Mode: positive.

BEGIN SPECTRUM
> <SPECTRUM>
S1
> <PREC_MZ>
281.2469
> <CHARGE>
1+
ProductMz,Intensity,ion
95.0860,100,C7H11+ (loss of C11H22O2)
81.0704,83,C6H9+
109.1015,64,C8H13+ (loss of C10H20O2)
83.0861,63,C6H11+ (loss of C12H22O2)
97.1016,61,C7H13+ (loss of C11H20O2)
121.1013,34,C9H13+ (loss of C9H20O2)
123.1170,33,C9H15+ (loss of C9H18O2)
135.1168,32,C10H15+ (loss of C8H18O2)
111.1171,27,C8H15+ (loss of C10H18O2)
245.2261,26,C18H29+ (loss of 2 H2O)
107.0858,26,C8H11+ (loss of C10H22O2)
149.1325,26,C11H17+ (loss of C7H16O2)
85.1017,24,C6H13+ (loss of C12H20O2)
93.0703,24,C7H9+ (loss of C11H24O2)
133.1012,21,C10H13+ (loss of C8H20O2)
263.2413,21,
137.1325,19,C10H17+ (loss of C8H16O2)
163.1480,17,C12H19+ (loss of C6H14O2)
161.1323,17,
147.1167,17,C11H15+ (loss of C7H18O2)
119.0857,15,C9H11+ (loss of C9H22O2)
231.8996,13,
125.0963,13,C8H13O+ (loss of C10H20O)
97.0653,13,C6H9O+ (loss of C12H24O)
247.2418,13,
105.0702,12,C8H9+ (loss of C10H24O2)
111.0820,12,
281.2470,11,C18H33O2+ precursor
205.1952,11,C15H25+ (loss of C3H8O2)
175.1482,11,
79.0548,10,C6H7+
153.1274,10,C10H17O+ (loss of C8H16O)
137.0978,10,
151.1481,9,C11H19+ (loss of C7H14O2)
139.1116,9,C9H15O+ (loss of C9H18O)
85.0653,9,C5H9O+ (loss of C13H24O)
END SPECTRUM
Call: Composition C18H33O2+; not identified further. Likely class: Fatty Acyls. RT 336 s.

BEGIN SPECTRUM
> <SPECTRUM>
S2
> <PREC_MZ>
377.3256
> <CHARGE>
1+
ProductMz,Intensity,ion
89.0602,100,
133.0860,49,
195.1227,44,C8H19O5+ (loss of C13H26)
85.1017,27,C6H13+
151.0965,9,C6H15O4+
177.1122,8,
107.0706,8,C4H11O3+
377.3266,7,C21H45O5+ precursor
90.0635,5,
196.1261,5,
134.0893,4,
END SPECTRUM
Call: Composition C21H45O5+; not identified further. Likely class: Organooxygen compounds. RT 336 s.

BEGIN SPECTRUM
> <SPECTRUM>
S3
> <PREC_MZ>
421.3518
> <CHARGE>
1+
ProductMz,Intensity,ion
89.0602,100,
133.0860,57,
85.1017,24,C6H13+
239.1487,18,C10H23O6+ (loss of C13H26)
180.9895,10,
177.1120,9,
195.1227,7,C8H19O5+
90.0635,5,
151.0965,5,C6H15O4+
134.0893,4,
341.2661,4,
99.1172,3,
377.3250,3,
107.0707,3,
END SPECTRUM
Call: Ion C23H49O6+, likely [M+H]+ of C23H48O6; structure open. Likely class: Organooxygen compounds. RT 336 s.
Possible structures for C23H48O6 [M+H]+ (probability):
  2-[2-[2-[2-(2-tridecoxyethoxy)ethoxy]ethoxy]ethoxy]ethanol, CCCCCCCCCCCCCOCCOCCOCCOCCOCCO 0.46
  CC(C)CC(C)CC(C)CC(C)COCCOCCOCCOCCOCCO 0.04
  CC(C)CC(C)CCCC(C)CCOCCOCCOCCOCCOCCO 0.03
  not listed 0.47

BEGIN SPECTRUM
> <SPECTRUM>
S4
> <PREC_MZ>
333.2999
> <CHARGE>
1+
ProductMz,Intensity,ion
89.0602,100,
151.0965,44,C6H15O4+ (loss of C13H26)
85.1017,27,C6H13+
133.0860,20,
107.0706,6,C4H11O3+
90.0634,6,
149.0597,4,
150.0629,4,
152.0999,4,
END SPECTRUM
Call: Composition C19H41O4+; not identified further. Likely class: Organooxygen compounds. RT 337 s.

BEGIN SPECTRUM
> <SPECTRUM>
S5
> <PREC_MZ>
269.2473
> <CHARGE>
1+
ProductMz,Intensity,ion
219.2106,100,C16H27+ (loss of CH6O2)
135.1168,77,C10H15+ (loss of C7H18O2)
83.0861,73,C6H11+ (loss of C11H22O2)
121.1014,72,C9H13+ (loss of C8H20O2)
81.0705,68,C6H9+ (loss of C11H24O2)
97.1016,68,C7H13+ (loss of C10H20O2)
95.0860,64,C7H11+ (loss of C10H22O2)
237.2211,57,C16H29O+ (loss of CH4O)
149.1324,53,
109.1015,49,C8H13+ (loss of C9H20O2)
107.0859,42,C8H11+ (loss of C9H22O2)
93.0704,34,C7H9+ (loss of C10H24O2)
123.1170,34,C9H15+ (loss of C8H18O2)
97.0652,32,C6H9O+ (loss of C11H24O)
163.1480,32,
111.1171,26,C8H15+ (loss of C9H18O2)
111.0808,24,C7H11O+ (loss of C10H22O)
137.1324,21,C10H17+ (loss of C7H16O2)
220.2141,21,
269.2477,20,C17H33O2+ precursor
125.0962,18,C8H13O+ (loss of C9H20O)
85.1017,16,C6H13+ (loss of C11H20O2)
238.2247,15,
139.1134,14,
79.0548,14,C6H7+ (loss of C11H26O2)
153.1273,13,C10H17O+ (loss of C7H16O)
136.1202,12,
177.1637,11,
122.1047,10,
125.1325,8,C9H17+ (loss of C8H16O2)
167.1432,8,C11H19O+ (loss of C6H14O)
205.1951,8,C15H25+ (loss of C2H8O2)
85.0662,8,
187.1122,7,
150.1357,7,
84.0903,7,
END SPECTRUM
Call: Composition C17H33O2+; not identified further. Likely class: Fatty Acyls. RT 337 s.
Possible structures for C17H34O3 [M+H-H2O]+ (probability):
  methyl 7-hydroxyhexadecanoate, CCCCCCCCCC(O)CCCCCC(=O)OC 0.07
  methyl 10-hydroxyhexadecanoate, CCCCCCC(O)CCCCCCCCC(=O)OC 0.07
  methyl 8-hydroxyhexadecanoate, CCCCCCCCC(O)CCCCCCC(=O)OC 0.06
  methyl 6-hydroxyhexadecanoate, CCCCCCCCCCC(O)CCCCC(=O)OC 0.05
  methyl 9-hydroxyhexadecanoate, CCCCCCCC(O)CCCCCCCC(=O)OC 0.03
  not listed 0.72

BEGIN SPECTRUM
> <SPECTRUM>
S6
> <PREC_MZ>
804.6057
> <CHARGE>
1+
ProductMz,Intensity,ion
89.0602,100,C4H9O2+
133.0860,55,C6H13O3+
177.1121,18,C8H17O4+
707.4907,15,
85.1018,15,C6H13+
87.0446,14,C4H7O2+
117.0912,11,C6H13O2+
708.4951,7,
285.2779,5,C18H37O2+
97.1027,4,
134.0893,4,
83.0870,4,
90.0636,3,
131.0706,3,
311.2940,3,
804.6099,3,C40H86NO14+ precursor
111.1185,3,
END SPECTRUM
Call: Ion C40H86NO14+, likely [M+NH4]+ of C40H82O14; structure open. Likely class: Organooxygen compounds. RT 344 s.
Possible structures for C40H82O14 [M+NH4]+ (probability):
  CCCCCCCCCCCCCCOCCOCCOCCOCCOCCOCCOCCOCCOCCOCCOCCOCCOCCO 0.49
  not listed 0.51

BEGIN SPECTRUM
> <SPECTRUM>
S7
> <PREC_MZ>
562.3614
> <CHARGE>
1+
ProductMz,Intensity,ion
89.0603,100,C4H9O2+
133.0860,54,C6H13O3+
465.3784,51,C25H53O7+ (loss of H3NO3S)
177.1122,19,C8H17O4+
466.3818,18,
283.1751,16,C12H27O7+
283.2629,16,C18H35O2+
85.1017,15,C6H13+
87.0446,9,C4H7O2+
271.2629,7,C17H35O2+
482.4047,7,
117.0912,7,C6H13O2+
90.0636,5,
97.1017,4,
315.2893,4,
134.0894,4,
111.1172,3,
END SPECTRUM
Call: Ion C25H56NO10S+, likely [M+NH4]+ of C25H52O10S; structure open. Likely class: Organic sulfuric acids and derivatives. RT 344 s.
Possible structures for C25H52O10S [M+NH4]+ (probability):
  CCCCCCCCCCCCCOCCOCCOCCOCCOCCOCCOS(=O)(=O)O 0.47
  not listed 0.53

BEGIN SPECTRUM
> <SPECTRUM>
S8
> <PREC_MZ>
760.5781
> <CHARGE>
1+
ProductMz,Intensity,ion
89.0603,100,C4H9O2+
133.0860,56,C6H13O3+
663.4651,28,
177.1121,19,C8H17O4+
85.1017,16,C6H13+
117.0913,15,C6H13O2+
664.4691,13,
87.0446,13,C4H7O2+
285.2791,5,C18H37O2+
134.0893,4,
97.1015,4,C7H13+
83.0862,4,C6H11+
90.0635,4,
131.0704,4,
111.1171,4,
END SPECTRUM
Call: Ion C38H82NO13+, likely [M+NH4]+ of C38H78O13; structure open. Likely class: Organooxygen compounds. RT 344 s.
Possible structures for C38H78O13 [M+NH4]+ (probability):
  CCCCCCCCCCCCCCOCCOCCOCCOCCOCCOCCOCCOCCOCCOCCOCCOCCO 0.30
  not listed 0.70

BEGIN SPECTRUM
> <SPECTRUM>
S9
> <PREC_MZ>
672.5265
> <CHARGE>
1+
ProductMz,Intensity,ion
89.0602,100,C4H9O2+
133.0860,53,C6H13O3+
177.1120,17,C8H17O4+
85.1017,17,C6H13+
117.0912,8,C6H13O2+
87.0446,8,C4H7O2+
285.2786,5,C18H37O2+
97.1016,5,C7H13+
90.0635,4,
575.4122,4,
134.0893,4,
655.4987,3,
83.0861,3,
END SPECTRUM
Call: Ion C34H74NO11+, likely [M+NH4]+ of C34H70O11; structure open. Likely class: Organooxygen compounds. RT 345 s.
Possible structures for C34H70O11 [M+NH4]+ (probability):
  CCCCCCCCCCCCCCOCCOCCOCCOCCOCCOCCOCCOCCOCCOCCO 0.50
  not listed 0.50

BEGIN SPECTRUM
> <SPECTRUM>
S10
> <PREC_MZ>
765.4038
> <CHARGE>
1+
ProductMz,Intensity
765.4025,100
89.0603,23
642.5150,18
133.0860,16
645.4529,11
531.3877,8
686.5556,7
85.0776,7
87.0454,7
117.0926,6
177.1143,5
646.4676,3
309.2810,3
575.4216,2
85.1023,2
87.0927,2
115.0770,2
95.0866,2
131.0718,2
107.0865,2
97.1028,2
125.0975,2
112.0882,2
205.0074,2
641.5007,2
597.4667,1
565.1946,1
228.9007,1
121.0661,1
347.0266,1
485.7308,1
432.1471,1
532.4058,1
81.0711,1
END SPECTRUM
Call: Not annotated. RT 349 s.

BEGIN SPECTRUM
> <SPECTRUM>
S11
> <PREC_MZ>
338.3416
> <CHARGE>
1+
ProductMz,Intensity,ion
338.3415,100,C22H44NO+ precursor
83.0861,70,C6H11+
97.1016,68,C7H13+
95.0860,47,C7H11+
81.0705,41,C6H9+
135.1169,38,C10H15+
321.3145,36,C22H41O+ (loss of NH3)
109.1015,35,C8H13+
111.1171,31,C8H15+
303.3040,28,C22H39+ (loss of H2O + NH3)
121.1013,27,C9H13+
149.1324,26,C11H17+ (loss of C11H27NO)
114.0916,22,C6H12NO+
107.0858,20,C8H11+
111.0807,20,C7H11O+
85.1018,19,C6H13+
93.0705,18,C7H9+
123.1185,18,
100.0760,18,C5H10NO+
97.0652,18,C6H9O+
125.0962,17,C8H13O+
163.1480,12,C12H19+ (loss of C10H25NO)
322.3186,12,
125.1326,11,C9H17+
139.1136,11,
128.1087,11,
177.1664,10,
86.0606,10,C4H8NO+
304.3081,9,
142.1228,9,C8H16NO+ (loss of C14H28)
137.1342,8,
153.1278,7,C10H17O+ (loss of C12H27N)
205.1982,6,
156.1403,6,
136.1218,6,
84.0902,5,
END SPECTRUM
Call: Composition C22H44NO+; not identified further. Likely class: Fatty Acyls. RT 352 s.

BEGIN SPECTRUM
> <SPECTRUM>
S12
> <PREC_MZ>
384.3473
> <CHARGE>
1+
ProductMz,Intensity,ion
338.3414,100,C22H44NO+ (loss of CH2O2)
339.3448,31,
321.3148,28,C22H41O+ (loss of CH5NO2)
97.1016,26,C7H13+
83.0861,25,C6H11+
95.0859,18,C7H11+
303.3041,17,C22H39+ (loss of CH7NO3)
81.0705,16,C6H9+
135.1168,14,C10H15+
109.1015,14,C8H13+
111.1171,13,C8H15+
121.1014,12,C9H13+
149.1324,10,C11H17+
114.0916,10,C6H12NO+
107.0706,9,C4H11O3+
100.0761,8,C5H10NO+
322.3181,8,
111.0806,7,C7H11O+
163.1481,7,C12H19+
123.1169,7,C9H15+
85.1017,7,C6H13+
107.0858,7,C8H11+
97.0652,7,C6H9O+
93.0704,7,C7H9+
128.1071,6,C7H14NO+
304.3079,5,
89.0602,5,
125.1326,5,C9H17+
125.0962,4,C8H13O+
142.1228,4,
139.1117,4,
177.1639,3,
END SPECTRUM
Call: Ion C23H46NO3+, likely [M+H]+ of C23H45NO3; structure open. RT 352 s.
Possible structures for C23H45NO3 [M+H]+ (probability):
  23-amino-23-oxotricosanoic acid, NC(=O)CCCCCCCCCCCCCCCCCCCCCC(=O)O 0.09
  2-amino-8-oxotricosanoic acid, CCCCCCCCCCCCCCCC(=O)CCCCCC(N)C(=O)O 0.05
  not listed 0.86

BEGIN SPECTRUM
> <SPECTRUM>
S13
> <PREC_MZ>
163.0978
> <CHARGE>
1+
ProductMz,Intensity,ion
163.0977,100,C8H11N4+ precursor
122.0715,99,C6H8N3+ (loss of C2H3N)
81.0453,38,C4H5N2+ (loss of C4H6N2)
105.0339,37,
123.0794,37,C6H9N3+•
136.0869,30,C7H10N3+ (loss of HCN)
82.0531,27,
83.0609,14,C4H7N2+ (loss of C4H4N2)
95.0609,14,C5H7N2+ (loss of C3H4N2)
124.0875,14,C6H10N3+ (loss of C2HN)
113.9640,11,
140.0818,11,
97.0765,11,C5H9N2+ (loss of C3H2N2)
121.0764,10,C7H9N2+ (loss of CH2N2)
123.0668,9,C5H7N4+ (loss of C3H4)
148.0867,8,
121.0638,8,
107.0608,7,C6H7N2+ (loss of C2H4N2)
120.0558,7,C6H6N3+ (loss of C2H5N)
146.0709,6,C8H8N3+ (loss of NH3)
98.0716,5,C4H8N3+ (loss of C4H3N)
123.0916,5,C7H11N2+ (loss of CN2)
131.9743,5,
109.0764,4,C6H9N2+ (loss of C2H2N2)
138.1026,4,
110.0716,4,C5H8N3+ (loss of C3H3N)
111.0919,4,
106.0369,4,
125.0949,3,
137.0823,3,
END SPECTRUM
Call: Composition C8H11N4+; not identified further. RT 354 s.

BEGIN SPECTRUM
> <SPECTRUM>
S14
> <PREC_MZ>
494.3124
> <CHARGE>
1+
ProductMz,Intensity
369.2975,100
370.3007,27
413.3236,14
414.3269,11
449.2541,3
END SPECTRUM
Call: Not annotated. RT 356 s.

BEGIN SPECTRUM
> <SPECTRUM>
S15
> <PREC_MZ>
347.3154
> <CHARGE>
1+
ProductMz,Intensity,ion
89.0603,100,
151.0965,35,C6H15O4+ (loss of C14H28)
133.0860,18,
85.1018,17,C6H13+
90.0636,6,
107.0708,5,C4H11O3+
END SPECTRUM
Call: Composition C20H43O4+; not identified further. Likely class: Organooxygen compounds. RT 356 s.

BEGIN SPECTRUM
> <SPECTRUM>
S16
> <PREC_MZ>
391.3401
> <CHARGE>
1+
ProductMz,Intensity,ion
89.0603,100,
149.0234,80,
133.0860,36,
195.1227,21,C8H19O5+ (loss of C14H28)
85.1018,15,C6H13+
151.0966,13,C6H15O4+
150.0268,8,
167.0340,8,
177.1124,7,
107.0708,7,C4H11O3+
391.3437,5,C22H47O5+ precursor
90.0635,5,
87.0446,4,C4H7O2+
83.0862,3,
97.1017,3,
329.1758,3,
134.0893,3,
END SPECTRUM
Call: Composition C22H47O5+; not identified further. Likely class: Organooxygen compounds. May be an in-source fragment. RT 359 s.

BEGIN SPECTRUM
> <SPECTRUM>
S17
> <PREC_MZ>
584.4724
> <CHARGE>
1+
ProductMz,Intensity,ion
89.0602,100,C4H9O2+
133.0860,53,C6H13O3+
177.1121,17,C8H17O4+
85.1017,16,C6H13+
567.4464,7,C30H63O9+ (loss of NH3)
87.0446,6,C4H7O2+
285.2787,6,C18H37O2+
117.0912,6,C6H13O2+
97.1016,5,C7H13+
371.2272,5,C16H35O9+
90.0634,4,
83.0861,4,C6H11+
568.4487,4,
111.1171,3,
134.0893,3,
221.1382,3,
END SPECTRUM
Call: Composition C30H66NO9+; not identified further. RT 362 s.

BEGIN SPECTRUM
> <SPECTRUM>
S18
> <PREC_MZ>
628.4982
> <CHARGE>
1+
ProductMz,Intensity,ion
89.0602,100,C4H9O2+
133.0860,56,C6H13O3+
177.1121,19,C8H17O4+
85.1017,16,C6H13+
117.0912,8,C6H13O2+
87.0446,8,C4H7O2+
611.4722,7,C32H67O10+ (loss of NH3)
285.2785,6,C18H37O2+
97.1016,6,C7H13+
90.0635,5,
221.1381,4,
83.0861,4,
329.3046,4,
415.2526,4,
111.1172,3,
134.0892,3,
501.3763,3,
503.3821,3,
END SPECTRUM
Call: Composition C32H70NO10+; not identified further. RT 363 s.

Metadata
Listed for the study as a whole: Homo sapiens, environmental samples
Instrument: Orbitrap (Q-Exactive)
Study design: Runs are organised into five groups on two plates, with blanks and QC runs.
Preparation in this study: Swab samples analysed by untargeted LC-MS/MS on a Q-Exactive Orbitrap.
Material: swab
